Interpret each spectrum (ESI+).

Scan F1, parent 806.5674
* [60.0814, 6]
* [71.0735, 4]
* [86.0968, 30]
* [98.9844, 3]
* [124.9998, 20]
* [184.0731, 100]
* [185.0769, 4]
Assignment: PC 38:6, C46H80NO8P, [M+H]+; phosphatidylcholine by its class-specific fragments. Elutes at 269 s.
Assigned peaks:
m/z 60.0814 C3H10N+
m/z 86.0968 C5H12N+
m/z 124.9998 C2H6O4P+
m/z 184.0731 C5H15NO4P+

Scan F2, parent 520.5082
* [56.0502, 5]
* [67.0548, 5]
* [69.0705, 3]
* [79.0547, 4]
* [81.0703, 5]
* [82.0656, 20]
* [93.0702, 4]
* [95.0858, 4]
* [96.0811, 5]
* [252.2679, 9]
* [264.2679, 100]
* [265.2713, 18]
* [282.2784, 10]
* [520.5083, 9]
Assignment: Cer 18:1;O2/16:0, C34H67NO3, [M+H-H2O]+; ceramide by its class-specific fragments. Double-bond positions are not determined. Elutes at 270 s.
Assigned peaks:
m/z 56.0502 C3H6N+
m/z 67.0548 C5H7+
m/z 79.0547 C6H7+
m/z 81.0703 C6H9+
m/z 82.0656 C5H8N+
m/z 95.0858 C7H11+
m/z 96.0811 C6H10N+
m/z 252.2679 C17H34N+
m/z 264.2679 C18H34N+
m/z 282.2784 C18H36NO+
m/z 520.5083 C34H66NO2+ precursor

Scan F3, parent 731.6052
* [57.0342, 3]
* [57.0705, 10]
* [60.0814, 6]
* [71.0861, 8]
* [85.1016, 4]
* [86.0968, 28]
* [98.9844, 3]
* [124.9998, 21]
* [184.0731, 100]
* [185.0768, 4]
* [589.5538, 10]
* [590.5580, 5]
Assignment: Lipid: SM 36:1;O2 (C41H83N2O6P, [M+H]+). Only the total of carbons and double bonds is known. Elutes at 271 s.
Assigned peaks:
m/z 57.0705 C4H9+
m/z 60.0814 C3H10N+
m/z 71.0861 C5H11+
m/z 85.1016 C6H13+
m/z 86.0968 C5H12N+
m/z 124.9998 C2H6O4P+
m/z 184.0731 C5H15NO4P+

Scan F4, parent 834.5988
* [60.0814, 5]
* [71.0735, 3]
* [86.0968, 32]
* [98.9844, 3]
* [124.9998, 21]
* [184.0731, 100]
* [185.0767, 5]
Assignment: [M+H]+ of PC 40:6, C48H84NO8P (rule-based lipid annotation). Only the total of carbons and double bonds is known. Elutes at 272 s.
Assigned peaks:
m/z 60.0814 C3H10N+
m/z 86.0968 C5H12N+
m/z 124.9998 C2H6O4P+
m/z 184.0731 C5H15NO4P+

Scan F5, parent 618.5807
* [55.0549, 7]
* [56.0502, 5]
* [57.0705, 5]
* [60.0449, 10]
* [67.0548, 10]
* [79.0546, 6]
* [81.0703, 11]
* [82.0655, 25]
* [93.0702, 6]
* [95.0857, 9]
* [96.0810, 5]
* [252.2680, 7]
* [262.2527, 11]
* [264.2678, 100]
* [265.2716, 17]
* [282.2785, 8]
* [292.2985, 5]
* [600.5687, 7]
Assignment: Level 3: Cer 18:1;O2/22:2 | C40H75NO3 | [M+H]+. Elutes at 272 s.
Assigned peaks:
m/z 55.0549 C4H7+
m/z 56.0502 C3H6N+
m/z 57.0705 C4H9+
m/z 60.0449 C2H6NO+
m/z 67.0548 C5H7+
m/z 79.0546 C6H7+
m/z 81.0703 C6H9+
m/z 82.0655 C5H8N+
m/z 93.0702 C7H9+
m/z 95.0857 C7H11+
m/z 96.0810 C6H10N+
m/z 252.2680 C17H34N+
m/z 262.2527 C18H32N+
m/z 264.2678 C18H34N+
m/z 282.2785 C18H36NO+

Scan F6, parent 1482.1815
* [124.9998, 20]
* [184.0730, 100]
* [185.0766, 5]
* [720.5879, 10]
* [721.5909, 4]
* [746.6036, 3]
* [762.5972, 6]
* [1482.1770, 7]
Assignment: No annotation. Elutes at 272 s.

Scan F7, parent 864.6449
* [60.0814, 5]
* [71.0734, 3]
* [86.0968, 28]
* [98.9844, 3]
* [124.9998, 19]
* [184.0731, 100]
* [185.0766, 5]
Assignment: Fragments are those of a phosphatidylcholine. Mass fits PC 42:5, C50H90NO8P, as [M+H]+. Sum composition; the individual chains are not resolved. Elutes at 275 s.
Assigned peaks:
m/z 60.0814 C3H10N+
m/z 86.0968 C5H12N+
m/z 124.9998 C2H6O4P+
m/z 184.0731 C5H15NO4P+

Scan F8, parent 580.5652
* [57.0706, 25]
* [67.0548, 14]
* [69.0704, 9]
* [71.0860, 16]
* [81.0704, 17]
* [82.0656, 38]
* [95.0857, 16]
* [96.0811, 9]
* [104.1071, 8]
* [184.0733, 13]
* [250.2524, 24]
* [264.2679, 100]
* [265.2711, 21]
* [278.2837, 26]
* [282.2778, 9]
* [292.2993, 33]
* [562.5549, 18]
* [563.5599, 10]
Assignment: ceramide; Cer 37:1;O2; C37H73NO3; [M+H]+. Only the total of carbons and double bonds is known. Elutes at 276 s.
Assigned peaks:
m/z 57.0706 C4H9+
m/z 67.0548 C5H7+
m/z 69.0704 C5H9+
m/z 71.0860 C5H11+
m/z 81.0704 C6H9+
m/z 82.0656 C5H8N+
m/z 95.0857 C7H11+
m/z 96.0811 C6H10N+
m/z 250.2524 C17H32N+
m/z 264.2679 C18H34N+
m/z 278.2837 C19H36N+
m/z 292.2993 C20H38N+
m/z 562.5549 C37H72NO2+ (loss of H2O)

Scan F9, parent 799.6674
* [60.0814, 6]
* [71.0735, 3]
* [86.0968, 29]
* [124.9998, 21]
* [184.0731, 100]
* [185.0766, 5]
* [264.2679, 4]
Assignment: Lipid: SM 41:2;O2 (C46H91N2O6P, [M+H]+). Only the total of carbons and double bonds is known. Elutes at 277 s.
Assigned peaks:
m/z 60.0814 C3H10N+
m/z 86.0968 C5H12N+
m/z 124.9998 C2H6O4P+
m/z 184.0731 C5H15NO4P+

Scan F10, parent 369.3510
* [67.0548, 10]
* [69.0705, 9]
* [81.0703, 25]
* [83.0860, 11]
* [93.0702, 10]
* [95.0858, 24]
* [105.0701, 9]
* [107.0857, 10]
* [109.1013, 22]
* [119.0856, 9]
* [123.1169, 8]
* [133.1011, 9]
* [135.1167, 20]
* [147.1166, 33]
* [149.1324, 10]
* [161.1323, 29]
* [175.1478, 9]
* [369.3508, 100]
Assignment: The ion is C27H45+. Likely class: Steroids and steroid derivatives. Elutes at 278 s.
Assigned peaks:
m/z 67.0548 C5H7+
m/z 69.0705 C5H9+
m/z 81.0703 C6H9+
m/z 83.0860 C6H11+
m/z 93.0702 C7H9+
m/z 95.0858 C7H11+
m/z 105.0701 C8H9+
m/z 107.0857 C8H11+
m/z 109.1013 C8H13+
m/z 119.0856 C9H11+
m/z 123.1169 C9H15+
m/z 133.1011 C10H13+
m/z 135.1167 C10H15+
m/z 147.1166 C11H15+
m/z 149.1324 C11H17+
m/z 161.1323 C12H17+
m/z 175.1478 C13H19+ (loss of C14H26)
m/z 369.3508 C27H45+ precursor

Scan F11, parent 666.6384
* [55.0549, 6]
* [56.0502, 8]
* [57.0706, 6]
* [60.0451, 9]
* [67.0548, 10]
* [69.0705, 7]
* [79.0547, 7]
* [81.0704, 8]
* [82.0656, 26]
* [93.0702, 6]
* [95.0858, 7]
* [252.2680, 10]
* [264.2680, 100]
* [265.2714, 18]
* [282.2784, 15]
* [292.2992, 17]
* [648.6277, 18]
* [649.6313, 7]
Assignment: Likely formula C42H83NO4 ([M+H]+, ion C42H84NO4+). Elutes at 278 s.
Assigned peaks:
m/z 55.0549 C4H7+
m/z 56.0502 C3H6N+
m/z 57.0706 C4H9+
m/z 60.0451 C2H6NO+
m/z 67.0548 C5H7+
m/z 69.0705 C5H9+
m/z 79.0547 C6H7+
m/z 81.0704 C6H9+
m/z 82.0656 C5H8N+
m/z 93.0702 C7H9+
m/z 95.0858 C7H11+
m/z 252.2680 C17H34N+
m/z 264.2680 C18H34N+
m/z 282.2784 C18H36NO+
m/z 292.2992 C20H38N+
m/z 648.6277 C42H82NO3+ (loss of H2O)

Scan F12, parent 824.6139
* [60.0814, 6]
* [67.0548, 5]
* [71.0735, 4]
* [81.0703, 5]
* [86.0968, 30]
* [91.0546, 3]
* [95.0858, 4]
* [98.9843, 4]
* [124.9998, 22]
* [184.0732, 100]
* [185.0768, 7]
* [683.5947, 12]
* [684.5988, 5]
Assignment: The ion is C47H87NO8P+. Elutes at 280 s.
Assigned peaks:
m/z 60.0814 C3H10N+
m/z 67.0548 C5H7+
m/z 81.0703 C6H9+
m/z 86.0968 C5H12N+
m/z 95.0858 C7H11+
m/z 124.9998 C2H6O4P+
m/z 184.0732 C5H15NO4P+

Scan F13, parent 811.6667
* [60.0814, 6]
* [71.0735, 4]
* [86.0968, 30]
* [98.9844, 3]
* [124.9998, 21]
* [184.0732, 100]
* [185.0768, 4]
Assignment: Lipid: SM 42:3;O2 (C47H91N2O6P, [M+H]+). Sum composition; the individual chains are not resolved. Elutes at 282 s.
Assigned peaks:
m/z 60.0814 C3H10N+
m/z 86.0968 C5H12N+
m/z 124.9998 C2H6O4P+
m/z 184.0732 C5H15NO4P+

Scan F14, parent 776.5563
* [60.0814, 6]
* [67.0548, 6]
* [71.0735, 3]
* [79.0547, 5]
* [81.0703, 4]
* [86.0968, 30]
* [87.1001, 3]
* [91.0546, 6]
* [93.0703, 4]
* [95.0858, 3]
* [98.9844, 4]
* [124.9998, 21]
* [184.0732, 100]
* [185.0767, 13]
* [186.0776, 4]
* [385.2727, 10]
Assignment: The ion is C45H79NO7P+. Likely class: Glycerophospholipids. Elutes at 282 s.
Assigned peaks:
m/z 60.0814 C3H10N+
m/z 67.0548 C5H7+
m/z 79.0547 C6H7+
m/z 81.0703 C6H9+
m/z 86.0968 C5H12N+
m/z 91.0546 C7H7+
m/z 93.0703 C7H9+
m/z 124.9998 C2H6O4P+
m/z 184.0732 C5H15NO4P+

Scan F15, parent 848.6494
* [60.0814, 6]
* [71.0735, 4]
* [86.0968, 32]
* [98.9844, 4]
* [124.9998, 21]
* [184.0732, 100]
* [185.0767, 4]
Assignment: Level 3: PC O-42:6 | C50H90NO7P | [M+H]+. Only the total of carbons and double bonds is known. Elutes at 284 s.
Assigned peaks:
m/z 60.0814 C3H10N+
m/z 86.0968 C5H12N+
m/z 124.9998 C2H6O4P+
m/z 184.0732 C5H15NO4P+

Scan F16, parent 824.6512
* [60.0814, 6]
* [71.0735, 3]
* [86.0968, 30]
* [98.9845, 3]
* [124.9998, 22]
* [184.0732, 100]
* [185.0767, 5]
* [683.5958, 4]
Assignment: Level 3: PC O-40:4 | C48H90NO7P | [M+H]+. Only the total of carbons and double bonds is known. Elutes at 284 s.
Assigned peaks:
m/z 60.0814 C3H10N+
m/z 86.0968 C5H12N+
m/z 124.9998 C2H6O4P+
m/z 184.0732 C5H15NO4P+
m/z 683.5958 C45H79O4+ (loss of C3H12NO3P)

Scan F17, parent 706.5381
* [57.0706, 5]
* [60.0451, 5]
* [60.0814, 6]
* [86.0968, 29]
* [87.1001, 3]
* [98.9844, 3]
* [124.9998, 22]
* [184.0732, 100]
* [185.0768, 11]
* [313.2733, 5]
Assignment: Fragments are those of a phosphatidylcholine. Mass fits PC 30:0, C38H76NO8P, as [M+H]+. Sum composition; the individual chains are not resolved. Elutes at 284 s.
Assigned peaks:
m/z 57.0706 C4H9+
m/z 60.0451 C2H6NO+
m/z 60.0814 C3H10N+
m/z 86.0968 C5H12N+
m/z 124.9998 C2H6O4P+
m/z 184.0732 C5H15NO4P+
m/z 313.2733 C19H37O3+

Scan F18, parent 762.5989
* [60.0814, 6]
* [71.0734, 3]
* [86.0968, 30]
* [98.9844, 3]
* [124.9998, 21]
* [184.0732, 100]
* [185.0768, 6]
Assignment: Fragments are those of a phosphatidylcholine. Mass fits PC 34:0, C42H84NO8P, as [M+H]+. Sum composition; the individual chains are not resolved. Elutes at 285 s.
Assigned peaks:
m/z 60.0814 C3H10N+
m/z 86.0968 C5H12N+
m/z 124.9998 C2H6O4P+
m/z 184.0732 C5H15NO4P+

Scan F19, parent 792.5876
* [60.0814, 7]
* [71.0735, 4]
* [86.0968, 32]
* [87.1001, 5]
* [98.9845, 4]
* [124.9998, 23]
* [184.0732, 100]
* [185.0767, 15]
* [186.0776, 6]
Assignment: Level 3: PC O-38:6 | C46H82NO7P | [M+H]+. Elutes at 286 s.
Assigned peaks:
m/z 60.0814 C3H10N+
m/z 86.0968 C5H12N+
m/z 124.9998 C2H6O4P+
m/z 184.0732 C5H15NO4P+

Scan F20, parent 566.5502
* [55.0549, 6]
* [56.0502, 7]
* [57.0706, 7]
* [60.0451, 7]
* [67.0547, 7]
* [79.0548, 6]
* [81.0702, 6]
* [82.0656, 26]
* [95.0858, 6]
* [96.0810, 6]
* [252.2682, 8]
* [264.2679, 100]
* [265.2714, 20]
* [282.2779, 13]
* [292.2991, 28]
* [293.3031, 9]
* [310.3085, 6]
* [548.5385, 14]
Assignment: Level 3: Cer 18:1;O2/18:0 | C36H71NO3 | [M+H]+. Elutes at 286 s.
Assigned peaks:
m/z 55.0549 C4H7+
m/z 56.0502 C3H6N+
m/z 57.0706 C4H9+
m/z 60.0451 C2H6NO+
m/z 67.0547 C5H7+
m/z 79.0548 C6H7+
m/z 81.0702 C6H9+
m/z 82.0656 C5H8N+
m/z 95.0858 C7H11+
m/z 96.0810 C6H10N+
m/z 252.2682 C17H34N+
m/z 264.2679 C18H34N+
m/z 292.2991 C20H38N+
m/z 548.5385 C36H70NO2+ (loss of H2O)

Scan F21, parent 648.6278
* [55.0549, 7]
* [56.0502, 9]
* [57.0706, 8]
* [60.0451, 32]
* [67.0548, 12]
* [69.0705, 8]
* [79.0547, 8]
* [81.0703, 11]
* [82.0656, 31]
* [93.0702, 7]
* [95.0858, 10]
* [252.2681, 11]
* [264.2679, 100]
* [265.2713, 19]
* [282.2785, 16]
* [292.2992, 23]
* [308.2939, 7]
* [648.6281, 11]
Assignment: Level 3: Cer 18:1;O2/24:1 | C42H81NO3 | [M+H]+. Double-bond positions are not determined. Elutes at 287 s.
Assigned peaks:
m/z 55.0549 C4H7+
m/z 56.0502 C3H6N+
m/z 57.0706 C4H9+
m/z 60.0451 C2H6NO+
m/z 67.0548 C5H7+
m/z 69.0705 C5H9+
m/z 79.0547 C6H7+
m/z 81.0703 C6H9+
m/z 82.0656 C5H8N+
m/z 93.0702 C7H9+
m/z 95.0858 C7H11+
m/z 252.2681 C17H34N+
m/z 264.2679 C18H34N+
m/z 282.2785 C18H36NO+
m/z 292.2992 C20H38N+
m/z 308.2939 C20H38NO+
m/z 648.6281 C42H82NO3+ precursor

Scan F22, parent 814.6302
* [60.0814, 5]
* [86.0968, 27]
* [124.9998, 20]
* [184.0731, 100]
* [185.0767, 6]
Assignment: Level 3: PC 38:2 | C46H88NO8P | [M+H]+. Elutes at 287 s.
Assigned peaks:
m/z 60.0814 C3H10N+
m/z 86.0968 C5H12N+
m/z 124.9998 C2H6O4P+
m/z 184.0731 C5H15NO4P+

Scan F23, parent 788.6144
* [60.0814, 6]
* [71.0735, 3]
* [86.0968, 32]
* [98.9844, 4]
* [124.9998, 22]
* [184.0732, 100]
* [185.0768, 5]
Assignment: Fragments are those of a phosphatidylcholine. Mass fits PC 36:1, C44H86NO8P, as [M+H]+. Elutes at 288 s.
Assigned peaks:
m/z 60.0814 C3H10N+
m/z 86.0968 C5H12N+
m/z 124.9998 C2H6O4P+
m/z 184.0732 C5H15NO4P+

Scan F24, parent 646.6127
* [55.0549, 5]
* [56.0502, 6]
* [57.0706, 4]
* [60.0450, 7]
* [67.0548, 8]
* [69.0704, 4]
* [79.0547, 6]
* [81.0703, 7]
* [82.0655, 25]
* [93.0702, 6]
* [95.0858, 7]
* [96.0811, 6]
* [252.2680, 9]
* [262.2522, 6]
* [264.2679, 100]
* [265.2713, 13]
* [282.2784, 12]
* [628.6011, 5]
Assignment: ceramide; Cer 18:1;O2/24:2; C42H79NO3; [M+H]+. Double-bond positions are not determined. Elutes at 289 s.
Assigned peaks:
m/z 55.0549 C4H7+
m/z 56.0502 C3H6N+
m/z 57.0706 C4H9+
m/z 60.0450 C2H6NO+
m/z 67.0548 C5H7+
m/z 69.0704 C5H9+
m/z 79.0547 C6H7+
m/z 81.0703 C6H9+
m/z 82.0655 C5H8N+
m/z 93.0702 C7H9+
m/z 95.0858 C7H11+
m/z 96.0811 C6H10N+
m/z 252.2680 C17H34N+
m/z 262.2522 C18H32N+
m/z 264.2679 C18H34N+
m/z 282.2784 C18H36NO+
m/z 628.6011 C42H78NO2+ (loss of H2O)

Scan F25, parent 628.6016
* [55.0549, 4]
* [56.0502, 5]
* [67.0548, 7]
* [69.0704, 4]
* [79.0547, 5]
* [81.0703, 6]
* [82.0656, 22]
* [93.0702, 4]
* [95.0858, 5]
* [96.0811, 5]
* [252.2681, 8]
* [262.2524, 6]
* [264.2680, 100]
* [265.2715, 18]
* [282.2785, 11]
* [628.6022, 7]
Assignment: Level 3: Cer 18:1;O2/24:2 | C42H79NO3 | [M+H-H2O]+. Double-bond positions are not determined. Elutes at 290 s.
Assigned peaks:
m/z 56.0502 C3H6N+
m/z 67.0548 C5H7+
m/z 79.0547 C6H7+
m/z 81.0703 C6H9+
m/z 82.0656 C5H8N+
m/z 93.0702 C7H9+
m/z 95.0858 C7H11+
m/z 96.0811 C6H10N+
m/z 252.2681 C17H34N+
m/z 262.2524 C18H32N+
m/z 264.2680 C18H34N+
m/z 282.2785 C18H36NO+
m/z 628.6022 C42H78NO2+ precursor

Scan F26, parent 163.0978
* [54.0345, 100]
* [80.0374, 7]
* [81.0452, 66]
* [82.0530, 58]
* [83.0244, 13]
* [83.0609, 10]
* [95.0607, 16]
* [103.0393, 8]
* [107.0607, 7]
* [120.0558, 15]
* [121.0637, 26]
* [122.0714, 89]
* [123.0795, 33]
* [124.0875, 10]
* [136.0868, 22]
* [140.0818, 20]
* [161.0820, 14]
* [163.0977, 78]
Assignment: The ion is C8H11N4+. Elutes at 293 s.
Assigned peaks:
m/z 54.0345 C3H4N+ (loss of C5H7N3)
m/z 81.0452 C4H5N2+ (loss of C4H6N2)
m/z 83.0609 C4H7N2+ (loss of C4H4N2)
m/z 95.0607 C5H7N2+ (loss of C3H4N2)
m/z 107.0607 C6H7N2+ (loss of C2H4N2)
m/z 120.0558 C6H6N3+ (loss of C2H5N)
m/z 121.0637 C6H7N3+•
m/z 122.0714 C6H8N3+ (loss of C2H3N)
m/z 123.0795 C6H9N3+•
m/z 124.0875 C6H10N3+ (loss of C2HN)
m/z 136.0868 C7H10N3+ (loss of HCN)
m/z 163.0977 C8H11N4+ precursor

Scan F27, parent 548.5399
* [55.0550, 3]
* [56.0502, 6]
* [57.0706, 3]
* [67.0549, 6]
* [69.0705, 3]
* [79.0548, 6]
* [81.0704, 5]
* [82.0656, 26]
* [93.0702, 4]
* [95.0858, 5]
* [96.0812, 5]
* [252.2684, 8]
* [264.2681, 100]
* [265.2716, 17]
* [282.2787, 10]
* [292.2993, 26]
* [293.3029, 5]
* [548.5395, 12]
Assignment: Head-group and chain ions give ceramide: Cer 18:1;O2/18:0, C36H71NO3, [M+H-H2O]+. Double-bond positions are not determined. Elutes at 293 s.
Assigned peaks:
m/z 56.0502 C3H6N+
m/z 67.0549 C5H7+
m/z 79.0548 C6H7+
m/z 81.0704 C6H9+
m/z 82.0656 C5H8N+
m/z 93.0702 C7H9+
m/z 95.0858 C7H11+
m/z 96.0812 C6H10N+
m/z 252.2684 C17H34N+
m/z 264.2681 C18H34N+
m/z 282.2787 C18H36NO+
m/z 292.2993 C20H38N+
m/z 548.5395 C36H70NO2+ precursor

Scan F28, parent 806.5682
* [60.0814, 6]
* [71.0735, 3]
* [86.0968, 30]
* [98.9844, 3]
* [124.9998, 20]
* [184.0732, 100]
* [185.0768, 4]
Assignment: [M+H]+ of PC 38:6, C46H80NO8P (rule-based lipid annotation). Only the total of carbons and double bonds is known. Elutes at 294 s.
Assigned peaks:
m/z 60.0814 C3H10N+
m/z 86.0968 C5H12N+
m/z 124.9998 C2H6O4P+
m/z 184.0732 C5H15NO4P+

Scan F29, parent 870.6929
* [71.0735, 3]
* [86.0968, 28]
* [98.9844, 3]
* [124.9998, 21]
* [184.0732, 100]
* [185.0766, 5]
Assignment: Lipid: PC 42:2 (C50H96NO8P, [M+H]+). Elutes at 295 s.
Assigned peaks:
m/z 86.0968 C5H12N+
m/z 124.9998 C2H6O4P+
m/z 184.0732 C5H15NO4P+

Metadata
Source: Mus musculus
Mass spectrometer: Q Exactive Plus
Preparation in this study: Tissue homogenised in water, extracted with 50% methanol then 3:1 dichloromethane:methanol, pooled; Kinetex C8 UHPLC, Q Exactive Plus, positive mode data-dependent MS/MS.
Treatment: infected, vehicle (water)
Method: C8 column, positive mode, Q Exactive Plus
Material: oesophagus
Time: 17 days after infection
Strain: C3H/HeJ
Health: acute Chagas disease
Data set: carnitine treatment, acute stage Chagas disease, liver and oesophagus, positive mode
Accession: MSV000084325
